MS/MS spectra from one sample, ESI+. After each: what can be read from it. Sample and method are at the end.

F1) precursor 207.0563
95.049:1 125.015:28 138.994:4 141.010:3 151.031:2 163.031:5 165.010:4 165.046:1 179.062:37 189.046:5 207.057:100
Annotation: The ion is C12H12ClO+. (p = 0.99). Elutes at 6.8 min.
Possible structures (probability): 2-(2-chlorophenyl)-2-hydroxycyclohexan-1-one, O=C1CCCCC1(O)c1ccccc1Cl as [M+H-H2O]+, p=0.22; 2-(4-chlorophenyl)cyclohex-2-en-1-one, O=C1CCCC=C1c1ccc(Cl)cc1 as [M+H]+, p=0.04; 2-[(2-chlorophenyl)methylidene]cyclopentan-1-one, O=C1CCCC1=Cc1ccccc1Cl as [M+H]+, p=0.04; none of these, p=0.70
Annotated peaks: 125.015 = C7H6Cl+; 138.994 = C7H4ClO+; 141.010 = C7H6ClO+; 151.031 = C9H8Cl+; 163.031 = C10H8Cl+; 165.010 = C9H6ClO+; 179.062 = C11H12Cl+; 189.046 = C12H10Cl+; 207.057 = C12H12ClO+ precursor

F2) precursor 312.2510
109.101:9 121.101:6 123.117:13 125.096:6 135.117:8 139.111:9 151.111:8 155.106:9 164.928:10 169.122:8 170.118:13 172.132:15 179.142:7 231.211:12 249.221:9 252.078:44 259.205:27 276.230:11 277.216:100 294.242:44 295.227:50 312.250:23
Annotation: The ion is C18H34NO3+. (p = 1.00). Elutes at 6.7 min.
Annotated peaks: 109.101 = C8H13+; 121.101 = C9H13+; 123.117 = C9H15+; 125.096 = C8H13O+; 135.117 = C10H15+; 139.111 = C9H15O+; 151.111 = C10H15O+; 155.106 = C9H15O2+; 169.122 = C10H17O2+; 170.118 = C9H16NO2+; 172.132 = C9H18NO2+; 179.142 = C12H19O+; 231.211 = C17H27+; 249.221 = C17H29O+; 259.205 = C18H27O+; 277.216 = C18H29O2+; 294.242 = C18H32NO2+; 295.227 = C18H31O3+; 312.250 = C18H34NO3+ precursor

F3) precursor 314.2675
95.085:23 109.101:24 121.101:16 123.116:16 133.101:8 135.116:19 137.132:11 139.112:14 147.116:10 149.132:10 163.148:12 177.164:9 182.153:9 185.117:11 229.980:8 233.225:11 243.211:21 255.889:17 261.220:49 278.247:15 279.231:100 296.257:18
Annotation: The ion is C18H36NO3+. (p = 1.00). Elutes at 8.6 min.
Annotated peaks: 95.085 = C7H11+; 109.101 = C8H13+; 121.101 = C9H13+; 123.116 = C9H15+; 133.101 = C10H13+; 135.116 = C10H15+; 137.132 = C10H17+; 139.112 = C9H15O+; 147.116 = C11H15+; 149.132 = C11H17+; 163.148 = C12H19+; 182.153 = C11H20NO+; 185.117 = C10H17O3+; 233.225 = C17H29+; 243.211 = C18H27+; 261.220 = C18H29O+; 278.247 = C18H32NO+; 279.231 = C18H31O2+; 296.257 = C18H34NO2+

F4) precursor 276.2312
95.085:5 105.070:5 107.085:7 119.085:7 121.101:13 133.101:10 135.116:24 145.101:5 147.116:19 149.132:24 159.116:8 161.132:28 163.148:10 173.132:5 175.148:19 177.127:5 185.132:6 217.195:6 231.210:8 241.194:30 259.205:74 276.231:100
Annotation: The ion is C18H30NO+. (p = 0.98). Elutes at 8.7 min.
Annotated peaks: 95.085 = C7H11+; 105.070 = C8H9+; 107.085 = C8H11+; 119.085 = C9H11+; 121.101 = C9H13+; 133.101 = C10H13+; 135.116 = C10H15+; 145.101 = C11H13+; 147.116 = C11H15+; 149.132 = C11H17+; 159.116 = C12H15+; 161.132 = C12H17+; 163.148 = C12H19+; 173.132 = C13H17+; 175.148 = C13H19+; 177.127 = C12H17O+; 217.195 = C16H25+; 231.210 = C17H27+; 241.194 = C18H25+; 259.205 = C18H27O+; 276.231 = C18H30NO+ precursor

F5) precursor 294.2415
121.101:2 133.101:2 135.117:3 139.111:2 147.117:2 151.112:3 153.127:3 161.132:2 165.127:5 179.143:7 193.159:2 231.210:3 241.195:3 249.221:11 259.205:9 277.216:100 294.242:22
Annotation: The ion is C18H32NO2+. (p = 1.00). Elutes at 8.5 min.
Annotated peaks: 165.127 = C11H17O+; 179.143 = C12H19O+; 249.221 = C17H29O+; 259.205 = C18H27O+; 277.216 = C18H29O2+; 294.242 = C18H32NO2+ precursor

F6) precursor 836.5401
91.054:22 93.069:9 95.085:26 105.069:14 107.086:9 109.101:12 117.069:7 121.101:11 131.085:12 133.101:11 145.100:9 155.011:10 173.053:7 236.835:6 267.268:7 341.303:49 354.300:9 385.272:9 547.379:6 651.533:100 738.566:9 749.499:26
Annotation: [M+H]+ of PS 40:6, C46H78NO10P (rule-based lipid annotation). Only the total of carbons and double bonds is known. Elutes at 7.3 min.
Annotated peaks: 91.054 = C7H7+; 93.069 = C7H9+; 95.085 = C7H11+; 105.069 = C8H9+; 107.086 = C8H11+; 109.101 = C8H13+; 117.069 = C9H9+; 121.101 = C9H13+; 131.085 = C10H11+; 133.101 = C10H13+; 145.100 = C11H13+; 155.011 = C3H8O5P+; 267.268 = C18H35O+; 341.303 = C21H41O3+; 354.300 = C21H40NO3+; 738.566 = C46H76NO6+

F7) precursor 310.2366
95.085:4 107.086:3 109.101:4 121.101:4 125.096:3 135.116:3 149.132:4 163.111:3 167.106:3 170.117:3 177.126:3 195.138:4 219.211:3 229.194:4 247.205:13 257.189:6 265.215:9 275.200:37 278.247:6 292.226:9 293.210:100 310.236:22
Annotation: The ion is C18H32NO3+. (p = 1.00). Elutes at 8.3 min.
Annotated peaks: 95.085 = C7H11+; 229.194 = C17H25+; 247.205 = C17H27O+; 257.189 = C18H25O+; 265.215 = C17H29O2+; 275.200 = C18H27O2+; 292.226 = C18H30NO2+; 293.210 = C18H29O3+; 310.236 = C18H32NO3+ precursor

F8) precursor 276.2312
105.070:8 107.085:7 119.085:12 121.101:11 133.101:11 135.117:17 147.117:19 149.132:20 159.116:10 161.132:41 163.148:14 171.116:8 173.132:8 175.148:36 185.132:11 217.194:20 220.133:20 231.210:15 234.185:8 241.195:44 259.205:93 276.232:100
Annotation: The ion is C18H30NO+. (p = 0.99). Elutes at 7.6 min.
Annotated peaks: 105.070 = C8H9+; 107.085 = C8H11+; 119.085 = C9H11+; 121.101 = C9H13+; 133.101 = C10H13+; 135.117 = C10H15+; 147.117 = C11H15+; 149.132 = C11H17+; 159.116 = C12H15+; 161.132 = C12H17+; 163.148 = C12H19+; 173.132 = C13H17+; 175.148 = C13H19+; 217.194 = C16H25+; 231.210 = C17H27+; 234.185 = C15H24NO+; 241.195 = C18H25+; 259.205 = C18H27O+; 276.232 = C18H30NO+ precursor

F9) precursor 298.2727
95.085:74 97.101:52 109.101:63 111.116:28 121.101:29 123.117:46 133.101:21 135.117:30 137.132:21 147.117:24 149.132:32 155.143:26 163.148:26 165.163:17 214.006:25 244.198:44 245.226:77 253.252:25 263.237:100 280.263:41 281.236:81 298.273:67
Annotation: The ion is C18H36NO2+. (p = 1.00). Elutes at 10.9 min.
Annotated peaks: 95.085 = C7H11+; 97.101 = C7H13+; 109.101 = C8H13+; 111.116 = C8H15+; 121.101 = C9H13+; 123.117 = C9H15+; 133.101 = C10H13+; 135.117 = C10H15+; 137.132 = C10H17+; 147.117 = C11H15+; 149.132 = C11H17+; 155.143 = C10H19O+; 163.148 = C12H19+; 165.163 = C12H21+; 245.226 = C18H29+; 253.252 = C17H33O+; 263.237 = C18H31O+; 280.263 = C18H34NO+; 298.273 = C18H36NO2+ precursor

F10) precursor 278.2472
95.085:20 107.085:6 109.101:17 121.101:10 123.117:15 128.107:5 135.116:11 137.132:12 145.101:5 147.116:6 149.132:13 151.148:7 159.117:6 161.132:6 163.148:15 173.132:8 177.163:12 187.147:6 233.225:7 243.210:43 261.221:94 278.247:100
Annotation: The ion is C18H32NO+. (p = 0.98). Elutes at 9.8 min.
Annotated peaks: 95.085 = C7H11+; 107.085 = C8H11+; 109.101 = C8H13+; 121.101 = C9H13+; 123.117 = C9H15+; 128.107 = C7H14NO+; 135.116 = C10H15+; 137.132 = C10H17+; 145.101 = C11H13+; 147.116 = C11H15+; 149.132 = C11H17+; 151.148 = C11H19+; 161.132 = C12H17+; 163.148 = C12H19+; 177.163 = C13H21+; 233.225 = C17H29+; 243.210 = C18H27+; 261.221 = C18H29O+; 278.247 = C18H32NO+ precursor

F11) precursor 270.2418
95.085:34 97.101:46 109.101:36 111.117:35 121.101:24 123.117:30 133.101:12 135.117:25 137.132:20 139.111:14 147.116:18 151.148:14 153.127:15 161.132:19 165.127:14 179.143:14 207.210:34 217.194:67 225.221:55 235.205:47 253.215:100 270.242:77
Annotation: The ion is C16H32NO2+. (p = 0.99). Elutes at 9.7 min.
Annotated peaks: 95.085 = C7H11+; 97.101 = C7H13+; 109.101 = C8H13+; 111.117 = C8H15+; 121.101 = C9H13+; 123.117 = C9H15+; 133.101 = C10H13+; 135.117 = C10H15+; 137.132 = C10H17+; 139.111 = C9H15O+; 147.116 = C11H15+; 151.148 = C11H19+; 153.127 = C10H17O+; 207.210 = C15H27+; 217.194 = C16H25+; 225.221 = C15H29O+; 235.205 = C16H27O+; 253.215 = C16H29O2+; 270.242 = C16H32NO2+ precursor

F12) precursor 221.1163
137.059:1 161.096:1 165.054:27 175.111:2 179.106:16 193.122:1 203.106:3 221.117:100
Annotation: The ion is C13H17O3+. (p = 1.00). Elutes at 11.2 min.
Annotated peaks: 165.054 = C9H9O3+; 175.111 = C12H15O+; 179.106 = C11H15O2+; 193.122 = C12H17O2+; 203.106 = C13H15O2+; 221.117 = C13H17O3+ precursor

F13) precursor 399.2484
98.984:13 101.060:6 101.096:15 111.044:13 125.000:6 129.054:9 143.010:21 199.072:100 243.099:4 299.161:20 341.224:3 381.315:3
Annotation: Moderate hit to Tri(butoxyethyl)phosphate, CCCCOCCOP(=O)(OCCOCCCC)OCCOCCCC; C18H39O7P as [M+H]+. The formula is firmer than the structure. Belongs to Organic acids and derivatives / Organic phosphoric acids and derivatives. Elutes at 10.8 min.
Annotated peaks: 98.984 = H4O4P+; 101.096 = C6H13O+; 125.000 = C2H6O4P+; 143.010 = C2H8O5P+; 199.072 = C6H16O5P+; 243.099 = C8H20O6P+; 299.161 = C12H28O6P+

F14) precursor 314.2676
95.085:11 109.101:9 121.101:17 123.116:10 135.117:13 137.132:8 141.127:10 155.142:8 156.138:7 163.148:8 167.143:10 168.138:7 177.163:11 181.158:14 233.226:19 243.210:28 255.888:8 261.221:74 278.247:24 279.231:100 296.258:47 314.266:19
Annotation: The ion is C18H36NO3+. (p = 1.00). Elutes at 9.7 min.
Annotated peaks: 95.085 = C7H11+; 109.101 = C8H13+; 121.101 = C9H13+; 123.116 = C9H15+; 135.117 = C10H15+; 137.132 = C10H17+; 141.127 = C9H17O+; 155.142 = C10H19O+; 156.138 = C9H18NO+; 163.148 = C12H19+; 167.143 = C11H19O+; 168.138 = C10H18NO+; 181.158 = C12H21O+; 233.226 = C17H29+; 243.210 = C18H27+; 261.221 = C18H29O+; 278.247 = C18H32NO+; 279.231 = C18H31O2+; 296.258 = C18H34NO2+; 314.266 = C18H36NO3+ precursor

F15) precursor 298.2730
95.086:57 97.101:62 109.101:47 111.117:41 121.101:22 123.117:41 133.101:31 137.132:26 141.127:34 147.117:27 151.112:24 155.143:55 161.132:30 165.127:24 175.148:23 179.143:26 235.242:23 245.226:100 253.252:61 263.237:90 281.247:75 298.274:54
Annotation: The ion is C18H36NO2+. (p = 0.98). Elutes at 9.4 min.
Possible structures for C18H35NO2 [M+H]+ (probability): 10-oxooctadecanamide, CCCCCCCCC(=O)CCCCCCCCC(N)=O, p=0.26; 8-(3-octyloxiran-2-yl)octanamide, CCCCCCCCC1OC1CCCCCCCC(N)=O, p=0.08; none of these, p=0.66
Annotated peaks: 95.086 = C7H11+; 97.101 = C7H13+; 109.101 = C8H13+; 111.117 = C8H15+; 121.101 = C9H13+; 123.117 = C9H15+; 133.101 = C10H13+; 137.132 = C10H17+; 141.127 = C9H17O+; 147.117 = C11H15+; 151.112 = C10H15O+; 155.143 = C10H19O+; 161.132 = C12H17+; 235.242 = C17H31+; 245.226 = C18H29+; 253.252 = C17H33O+; 263.237 = C18H31O+; 281.247 = C18H33O2+; 298.274 = C18H36NO2+ precursor

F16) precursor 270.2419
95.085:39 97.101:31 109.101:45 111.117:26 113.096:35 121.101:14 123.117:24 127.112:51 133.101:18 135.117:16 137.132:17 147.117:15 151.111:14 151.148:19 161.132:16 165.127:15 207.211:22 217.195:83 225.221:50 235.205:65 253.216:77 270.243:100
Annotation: The ion is C16H32NO2+. (p = 0.99). Elutes at 10.7 min.
Annotated peaks: 95.085 = C7H11+; 97.101 = C7H13+; 109.101 = C8H13+; 111.117 = C8H15+; 113.096 = C7H13O+; 121.101 = C9H13+; 123.117 = C9H15+; 127.112 = C8H15O+; 133.101 = C10H13+; 135.117 = C10H15+; 137.132 = C10H17+; 147.117 = C11H15+; 151.148 = C11H19+; 207.211 = C15H27+; 217.195 = C16H25+; 225.221 = C15H29O+; 235.205 = C16H27O+; 253.216 = C16H29O2+; 270.243 = C16H32NO2+ precursor

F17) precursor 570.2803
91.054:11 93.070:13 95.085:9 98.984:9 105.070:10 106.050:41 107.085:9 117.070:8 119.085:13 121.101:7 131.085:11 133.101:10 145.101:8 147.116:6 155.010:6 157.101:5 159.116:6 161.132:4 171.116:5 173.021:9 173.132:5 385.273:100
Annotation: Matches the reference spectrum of LPS 22:6: C28H44NO9P, ion [M+H]+. Double-bond position and branching are not determined. Class: lysophosphatidylserine. Elutes at 12.0 min.
Annotated peaks: 91.054 = C7H7+; 93.070 = C7H9+; 95.085 = C7H11+; 98.984 = H4O4P+; 105.070 = C8H9+; 106.050 = C3H8NO3+; 107.085 = C8H11+; 117.070 = C9H9+; 119.085 = C9H11+; 121.101 = C9H13+; 131.085 = C10H11+; 133.101 = C10H13+; 145.101 = C11H13+; 147.116 = C11H15+; 155.010 = C3H8O5P+; 157.101 = C12H13+; 159.116 = C12H15+; 161.132 = C12H17+; 171.116 = C13H15+; 173.021 = C3H10O6P+; 173.132 = C13H17+; 385.273 = C25H37O3+

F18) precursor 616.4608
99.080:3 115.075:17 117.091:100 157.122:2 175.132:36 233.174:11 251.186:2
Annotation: [M+NH4]+ of C30H62O11: PPG (10), CC(O)COC(C)COC(C)COC(C)COC(C)COC(C)COC(C)COC(C)COC(C)COC(C)CO, or an isomer much like it. Class: Organooxygen compounds. (p = 0.94). Elutes at 8.2 min.
Possible structures for C30H62O11 [M+NH4]+ (probability): PPG (10), CC(O)COC(C)COC(C)COC(C)COC(C)COC(C)COC(C)COC(C)COC(C)COC(C)CO, p=0.48; CC(O)COC(C)COC(C)COC(C)COC(C)COCC(C)OCC(C)OCC(C)OCC(C)OCC(C)O, p=0.10; none of these, p=0.42
Annotated peaks: 115.075 = C6H11O2+; 117.091 = C6H13O2+; 175.132 = C9H19O3+; 233.174 = C12H25O4+

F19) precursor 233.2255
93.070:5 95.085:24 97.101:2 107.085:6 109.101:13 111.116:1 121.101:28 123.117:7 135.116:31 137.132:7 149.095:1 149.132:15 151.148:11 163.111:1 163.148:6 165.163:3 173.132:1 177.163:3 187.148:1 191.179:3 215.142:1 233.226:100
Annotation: The ion is C17H29+. (p = 1.00). Elutes at 10.6 min.
Possible structures for C17H30O [M+H-H2O]+ (probability): heptadeca-7,9,12-trien-6-ol, CCCCC=CCC=CC=CC(O)CCCCC, p=0.15; C=CCCCCCC(O)C=CC=CCCCCC (in silico), p=0.03; none of these, p=0.82
Annotated peaks: 93.070 = C7H9+; 95.085 = C7H11+; 97.101 = C7H13+; 107.085 = C8H11+; 109.101 = C8H13+; 121.101 = C9H13+; 123.117 = C9H15+; 135.116 = C10H15+; 137.132 = C10H17+; 149.132 = C11H17+; 151.148 = C11H19+; 163.148 = C12H19+; 165.163 = C12H21+; 177.163 = C13H21+; 191.179 = C14H23+; 233.226 = C17H29+ precursor

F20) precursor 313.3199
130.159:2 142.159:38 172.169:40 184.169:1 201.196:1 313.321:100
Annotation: Likely formula C19H40N2O ([M+H]+, ion C19H41N2O+). Class: Carboxylic acids and derivatives. (p = 1.00). Elutes at 11.4 min.
Possible structures for C19H40N2O [M+H]+ (probability): CCCCCCCCNCCC(=O)NCCCCCCCC (in silico), p=0.10; none of these, p=0.90
Annotated peaks: 142.159 = C9H20N+; 172.169 = C10H22NO+; 313.321 = C19H41N2O+ precursor

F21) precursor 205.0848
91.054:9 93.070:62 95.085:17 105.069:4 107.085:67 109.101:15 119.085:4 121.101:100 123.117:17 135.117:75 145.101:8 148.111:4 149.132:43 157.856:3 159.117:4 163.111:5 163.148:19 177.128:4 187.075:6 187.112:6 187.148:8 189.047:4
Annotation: The ion is C12H13O3+. (p = 0.97). Elutes at 13.1 min.
Annotated peaks: 91.054 = C7H7+; 93.070 = C7H9+; 107.085 = C8H11+; 121.101 = C9H13+; 187.075 = C12H11O2+

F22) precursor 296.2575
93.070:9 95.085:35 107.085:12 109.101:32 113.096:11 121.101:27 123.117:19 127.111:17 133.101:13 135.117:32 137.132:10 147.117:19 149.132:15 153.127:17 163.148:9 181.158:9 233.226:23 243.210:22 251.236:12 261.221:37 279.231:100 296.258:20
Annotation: The ion is C18H34NO2+. (p = 1.00). Elutes at 7.8 min.
Annotated peaks: 93.070 = C7H9+; 95.085 = C7H11+; 107.085 = C8H11+; 109.101 = C8H13+; 113.096 = C7H13O+; 121.101 = C9H13+; 123.117 = C9H15+; 127.111 = C8H15O+; 133.101 = C10H13+; 135.117 = C10H15+; 137.132 = C10H17+; 147.117 = C11H15+; 149.132 = C11H17+; 153.127 = C10H17O+; 163.148 = C12H19+; 181.158 = C12H21O+; 233.226 = C17H29+; 243.210 = C18H27+; 251.236 = C17H31O+; 261.221 = C18H29O+; 279.231 = C18H31O2+; 296.258 = C18H34NO2+ precursor

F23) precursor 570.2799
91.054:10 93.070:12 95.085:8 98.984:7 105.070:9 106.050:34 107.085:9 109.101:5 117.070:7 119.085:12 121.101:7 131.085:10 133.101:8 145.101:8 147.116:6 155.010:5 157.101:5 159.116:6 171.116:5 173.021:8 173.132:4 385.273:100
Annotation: LPS 22:6, C28H44NO9P, [M+H]+ (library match). Double-bond position and branching are not determined. Compound class: lysophosphatidylserine. Elutes at 10.9 min.
Annotated peaks: 91.054 = C7H7+; 93.070 = C7H9+; 95.085 = C7H11+; 98.984 = H4O4P+; 105.070 = C8H9+; 106.050 = C3H8NO3+; 107.085 = C8H11+; 109.101 = C8H13+; 117.070 = C9H9+; 119.085 = C9H11+; 121.101 = C9H13+; 131.085 = C10H11+; 133.101 = C10H13+; 145.101 = C11H13+; 147.116 = C11H15+; 155.010 = C3H8O5P+; 157.101 = C12H13+; 159.116 = C12H15+; 171.116 = C13H15+; 173.021 = C3H10O6P+; 173.132 = C13H17+; 385.273 = C25H37O3+

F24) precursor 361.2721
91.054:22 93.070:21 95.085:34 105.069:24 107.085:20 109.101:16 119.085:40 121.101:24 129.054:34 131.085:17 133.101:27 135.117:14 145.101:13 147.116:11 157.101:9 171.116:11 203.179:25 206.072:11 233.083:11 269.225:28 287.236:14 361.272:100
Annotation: The ion is C23H37O3+. (p = 1.00). Elutes at 12.1 min.
Annotated peaks: 91.054 = C7H7+; 93.070 = C7H9+; 95.085 = C7H11+; 105.069 = C8H9+; 107.085 = C8H11+; 109.101 = C8H13+; 119.085 = C9H11+; 121.101 = C9H13+; 129.054 = C6H9O3+; 131.085 = C10H11+; 133.101 = C10H13+; 135.117 = C10H15+; 145.101 = C11H13+; 147.116 = C11H15+; 157.101 = C12H13+; 171.116 = C13H15+; 203.179 = C15H23+; 269.225 = C20H29+; 287.236 = C20H31O+; 361.272 = C23H37O3+ precursor

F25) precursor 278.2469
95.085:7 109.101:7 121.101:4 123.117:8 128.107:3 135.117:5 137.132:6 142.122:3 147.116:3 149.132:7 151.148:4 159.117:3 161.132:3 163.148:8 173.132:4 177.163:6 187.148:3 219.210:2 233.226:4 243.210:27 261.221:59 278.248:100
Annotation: The ion is C18H32NO+. (p = 0.98). Elutes at 8.7 min.
Annotated peaks: 95.085 = C7H11+; 109.101 = C8H13+; 121.101 = C9H13+; 123.117 = C9H15+; 128.107 = C7H14NO+; 135.117 = C10H15+; 137.132 = C10H17+; 142.122 = C8H16NO+; 147.116 = C11H15+; 149.132 = C11H17+; 151.148 = C11H19+; 161.132 = C12H17+; 163.148 = C12H19+; 177.163 = C13H21+; 219.210 = C16H27+; 233.226 = C17H29+; 243.210 = C18H27+; 261.221 = C18H29O+; 278.248 = C18H32NO+ precursor

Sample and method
Organism or sample type: Mus musculus
Acquired on: LTQ Orbitrap Velos
Material: brain cortex
Extract: MPLEx chloroform/methanol, lipid phase
Time: 2 days
Treatment: West Nile virus E218A mutant
Method: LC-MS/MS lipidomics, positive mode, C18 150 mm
Strain: C57BL/6J
Project: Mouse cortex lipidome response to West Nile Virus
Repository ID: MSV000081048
